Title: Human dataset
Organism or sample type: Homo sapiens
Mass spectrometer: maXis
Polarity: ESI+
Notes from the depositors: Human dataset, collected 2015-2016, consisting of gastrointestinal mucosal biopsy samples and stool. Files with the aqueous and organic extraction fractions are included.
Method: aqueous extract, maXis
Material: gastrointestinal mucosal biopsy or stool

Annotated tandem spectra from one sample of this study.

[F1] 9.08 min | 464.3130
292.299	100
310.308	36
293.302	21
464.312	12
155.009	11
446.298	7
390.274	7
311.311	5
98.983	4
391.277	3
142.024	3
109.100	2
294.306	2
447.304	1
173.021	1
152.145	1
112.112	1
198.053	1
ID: Lipid LPE O-18:2 (C23H46NO6P, [M+H]+), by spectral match.
Fragment ions: m/z 464.312 precursor | m/z 446.298 C23H45NO5P+ | m/z 390.274 C20H41NO4P+ | m/z 310.308 C20H40NO+ | m/z 292.299 C20H38N+ | m/z 155.009 C3H8O5P+

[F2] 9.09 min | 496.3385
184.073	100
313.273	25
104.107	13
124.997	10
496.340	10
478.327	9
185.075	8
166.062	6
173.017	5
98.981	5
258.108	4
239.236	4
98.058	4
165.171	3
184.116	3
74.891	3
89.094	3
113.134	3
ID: Level 3: LPC 16:0 | C24H50NO7P | [M+H]+.
Fragment ions: m/z 496.340 precursor | m/z 478.327 C24H49NO6P+ | m/z 313.273 C19H37O3+ | m/z 166.062 C5H13NO3P+ | m/z 124.997 C2H6O4P+ | m/z 104.107 C5H14NO+

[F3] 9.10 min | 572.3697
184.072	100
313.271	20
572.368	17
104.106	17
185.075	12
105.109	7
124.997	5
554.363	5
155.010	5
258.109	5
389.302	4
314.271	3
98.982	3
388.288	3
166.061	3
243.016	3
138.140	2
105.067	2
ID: Fragments are those of a lysophosphatidylcholine. Mass fits LPC 22:4, C30H54NO7P, as [M+H]+.
Fragment ions: m/z 572.368 precursor | m/z 313.271 C19H37O3+ | m/z 184.072 C5H15NO4P+ | m/z 124.997 C2H6O4P+ | m/z 104.106 C5H14NO+

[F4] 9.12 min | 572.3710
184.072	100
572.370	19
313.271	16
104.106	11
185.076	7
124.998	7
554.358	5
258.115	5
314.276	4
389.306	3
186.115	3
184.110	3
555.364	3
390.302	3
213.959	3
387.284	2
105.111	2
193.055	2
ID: lysophosphatidylcholine; LPC 22:4; C30H54NO7P; [M+H]+.
Fragment ions: m/z 572.370 precursor | m/z 554.358 C30H53NO6P+ | m/z 313.271 C19H37O3+ | m/z 184.072 C5H15NO4P+ | m/z 124.998 C2H6O4P+ | m/z 104.106 C5H14NO+

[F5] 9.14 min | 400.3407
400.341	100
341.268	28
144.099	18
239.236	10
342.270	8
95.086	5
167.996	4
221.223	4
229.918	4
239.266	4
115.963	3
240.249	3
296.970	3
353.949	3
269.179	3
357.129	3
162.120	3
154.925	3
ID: The ion is C23H46NO4+.
Fragment ions: m/z 400.341 precursor | m/z 341.268 C20H37O4+ | m/z 239.236 C16H31O+ | m/z 221.223 C16H29+ | m/z 144.099 C7H14NO2+ | m/z 95.086 C7H11+

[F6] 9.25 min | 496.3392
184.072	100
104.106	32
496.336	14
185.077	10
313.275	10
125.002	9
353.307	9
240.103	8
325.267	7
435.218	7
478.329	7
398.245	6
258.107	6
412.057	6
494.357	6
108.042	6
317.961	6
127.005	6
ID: lysophosphatidylcholine; LPC 16:0; C24H50NO7P; [M+H]+.
Fragment ions: m/z 496.336 precursor | m/z 478.329 C24H49NO6P+ | m/z 398.245 C21H37NO4P+ | m/z 258.107 C8H21NO6P+ | m/z 104.106 C5H14NO+

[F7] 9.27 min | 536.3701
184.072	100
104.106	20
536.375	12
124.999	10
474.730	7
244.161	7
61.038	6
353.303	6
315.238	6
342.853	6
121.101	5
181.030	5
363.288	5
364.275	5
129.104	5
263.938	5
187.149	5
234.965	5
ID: LPC 19:1, C27H54NO7P, [M+H]+; lysophosphatidylcholine by its class-specific fragments.
Fragment ions: m/z 353.303 C22H41O3+ | m/z 184.072 C5H15NO4P+ | m/z 124.999 C2H6O4P+ | m/z 121.101 C9H13+ | m/z 104.106 C5H14NO+

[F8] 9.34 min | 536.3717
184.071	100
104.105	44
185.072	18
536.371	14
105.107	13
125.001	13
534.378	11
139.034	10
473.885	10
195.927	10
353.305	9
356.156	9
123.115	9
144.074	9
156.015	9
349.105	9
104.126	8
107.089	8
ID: lysophosphatidylcholine; LPC 19:1; C27H54NO7P; [M+H]+.
Fragment ions: m/z 536.371 precursor | m/z 353.305 C22H41O3+ | m/z 184.071 C5H15NO4P+ | m/z 123.115 C9H15+ | m/z 104.105 C5H14NO+

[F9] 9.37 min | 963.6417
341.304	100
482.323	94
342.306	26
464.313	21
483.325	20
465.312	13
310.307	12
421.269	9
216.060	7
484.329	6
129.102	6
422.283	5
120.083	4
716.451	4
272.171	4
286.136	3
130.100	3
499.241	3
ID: The ion is C46H97N2O14P2+.
Fragment ions: m/z 310.307 C20H40NO+ | m/z 216.060 C5H15NO6P+

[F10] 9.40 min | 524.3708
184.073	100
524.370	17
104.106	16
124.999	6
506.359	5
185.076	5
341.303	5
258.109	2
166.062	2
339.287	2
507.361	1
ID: Lipid: LPC 18:0 (C26H54NO7P, [M+H]+).
Fragment ions: m/z 524.370 precursor | m/z 506.359 C26H53NO6P+ | m/z 341.303 C21H41O3+ | m/z 124.999 C2H6O4P+ | m/z 104.106 C5H14NO+

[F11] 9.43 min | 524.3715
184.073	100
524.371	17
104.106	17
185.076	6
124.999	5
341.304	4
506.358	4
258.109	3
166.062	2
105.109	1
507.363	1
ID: [M+H]+ of LPC 18:0, C26H54NO7P (rule-based lipid annotation). The spectrum gives chain length, not branching or attachment site.
Fragment ions: m/z 524.371 precursor | m/z 506.358 C26H53NO6P+ | m/z 341.304 C21H41O3+ | m/z 124.999 C2H6O4P+ | m/z 104.106 C5H14NO+

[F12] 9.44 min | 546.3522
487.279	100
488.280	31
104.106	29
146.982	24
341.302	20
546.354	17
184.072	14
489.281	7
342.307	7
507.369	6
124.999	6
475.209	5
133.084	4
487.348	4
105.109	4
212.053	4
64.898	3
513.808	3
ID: C26H54NO7P, [M+Na]+: LPC 18:0 or an isomer (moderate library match).
Fragment ions: m/z 546.354 precursor | m/z 487.279 C23H45NaO7P+ | m/z 341.302 C21H41O3+ | m/z 104.106 C5H14NO+

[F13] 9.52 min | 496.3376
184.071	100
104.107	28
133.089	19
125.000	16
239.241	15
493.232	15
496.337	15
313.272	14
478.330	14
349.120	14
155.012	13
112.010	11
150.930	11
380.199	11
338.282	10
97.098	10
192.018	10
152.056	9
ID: Lipid: LPC 16:0 (C24H50NO7P, [M+H]+).
Fragment ions: m/z 496.337 precursor | m/z 478.330 C24H49NO6P+ | m/z 338.282 C17H41NO3P+ | m/z 313.272 C19H37O3+ | m/z 184.071 C5H15NO4P+ | m/z 125.000 C2H6O4P+ | m/z 104.107 C5H14NO+

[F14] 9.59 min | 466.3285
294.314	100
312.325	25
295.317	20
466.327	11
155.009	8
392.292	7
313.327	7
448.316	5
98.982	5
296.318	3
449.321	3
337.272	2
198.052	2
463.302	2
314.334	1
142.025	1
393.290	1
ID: Likely formula C23H48NO6P ([M+H]+, ion C23H49NO6P+).
Fragment ions: m/z 466.327 precursor | m/z 448.316 C23H47NO5P+ | m/z 392.292 C20H43NO4P+ | m/z 312.325 C20H42NO+ | m/z 294.314 C20H40N+ | m/z 155.009 C3H8O5P+ | m/z 98.982 H4O4P+
Possible structures for C23H48NO6P [M+H]+ (probability): 9% CCCCCCCCC=CCCCCCCCCNCCOP(=O)(O)OCC(O)CO (in silico) | 91% something else

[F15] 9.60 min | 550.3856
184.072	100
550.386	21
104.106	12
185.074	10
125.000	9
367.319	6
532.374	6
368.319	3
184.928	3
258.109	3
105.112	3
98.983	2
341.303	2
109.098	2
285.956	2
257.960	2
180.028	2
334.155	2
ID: LPC 20:1, C28H56NO7P, [M+H]+; lysophosphatidylcholine by its class-specific fragments.
Fragment ions: m/z 550.386 precursor | m/z 532.374 C28H55NO6P+ | m/z 367.319 C23H43O3+ | m/z 184.072 C5H15NO4P+ | m/z 125.000 C2H6O4P+ | m/z 104.106 C5H14NO+

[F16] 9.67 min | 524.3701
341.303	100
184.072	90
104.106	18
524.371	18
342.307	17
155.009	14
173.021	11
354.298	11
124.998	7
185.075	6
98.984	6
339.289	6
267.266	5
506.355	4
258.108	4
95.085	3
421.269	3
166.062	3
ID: [M+H]+ of LPC 18:0, C26H54NO7P (rule-based lipid annotation).
Fragment ions: m/z 524.371 precursor | m/z 506.355 C26H53NO6P+ | m/z 354.298 C21H40NO3+ | m/z 341.303 C21H41O3+ | m/z 339.289 C21H39O3+ | m/z 267.266 C18H35O+ | m/z 184.072 C5H15NO4P+ | m/z 155.009 C3H8O5P+ | m/z 124.998 C2H6O4P+ | m/z 104.106 C5H14NO+ | m/z 98.984 H4O4P+

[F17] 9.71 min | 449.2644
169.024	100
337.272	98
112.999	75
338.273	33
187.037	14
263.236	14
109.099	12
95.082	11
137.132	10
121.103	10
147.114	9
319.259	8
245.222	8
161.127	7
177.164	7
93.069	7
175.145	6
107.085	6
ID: Likely formula C22H41O7P ([M+H]+, ion C22H42O7P+). Likely class: Glycerophospholipids.
Fragment ions: m/z 337.272 C21H37O3+ | m/z 319.259 C21H35O2+ | m/z 263.236 C18H31O+ | m/z 177.164 C13H21+ | m/z 169.024 C4H10O5P+ | m/z 147.114 C11H15+ | m/z 137.132 C10H17+ | m/z 112.999 CH6O4P+ | m/z 109.099 C8H13+ | m/z 107.085 C8H11+ | m/z 93.069 C7H9+
Possible structures for C22H41O7P [M+H]+ (probability): 44% CCCCCC=CCC=CCCCCCCCC(=O)OCC(O)COP(=O)(O)OC | 5% CCCCCC=CCC=CCCCCCCCC(=O)OC(CO)COP(=O)(O)OC (in silico) | 51% something else

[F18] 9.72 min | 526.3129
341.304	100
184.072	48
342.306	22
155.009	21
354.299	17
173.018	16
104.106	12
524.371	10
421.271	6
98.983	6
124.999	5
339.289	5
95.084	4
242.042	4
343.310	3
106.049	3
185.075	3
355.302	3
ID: [M+H]+ of LPS 18:0, C24H48NO9P.
Fragment ions: m/z 421.271 C21H42O6P+ | m/z 354.299 C21H40NO3+ | m/z 341.304 C21H41O3+ | m/z 339.289 C21H39O3+ | m/z 184.072 C5H15NO4P+ | m/z 173.018 C3H10O6P+ | m/z 155.009 C3H8O5P+ | m/z 124.999 C2H6O4P+ | m/z 104.106 C5H14NO+ | m/z 98.983 H4O4P+ | m/z 95.084 C7H11+

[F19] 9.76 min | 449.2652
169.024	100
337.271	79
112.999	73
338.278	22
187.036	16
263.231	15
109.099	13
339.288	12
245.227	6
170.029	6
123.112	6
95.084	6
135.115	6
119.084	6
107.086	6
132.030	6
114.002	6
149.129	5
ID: Likely formula C22H41O7P ([M+H]+, ion C22H42O7P+).
Fragment ions: m/z 339.288 C21H39O3+ | m/z 337.271 C21H37O3+ | m/z 245.227 C18H29+ | m/z 187.036 C4H12O6P+ | m/z 169.024 C4H10O5P+ | m/z 135.115 C10H15+ | m/z 119.084 C9H11+ | m/z 112.999 CH6O4P+ | m/z 109.099 C8H13+ | m/z 107.086 C8H11+ | m/z 95.084 C7H11+
Possible structures for C22H41O7P [M+H]+ (probability): 48% CCCCCC=CCC=CCCCCCCCC(=O)OCC(O)COP(=O)(O)OC | 5% CCCCCC=CCC=CCCCCCCCC(=O)OC(CO)COP(=O)(O)OC (in silico) | 47% something else
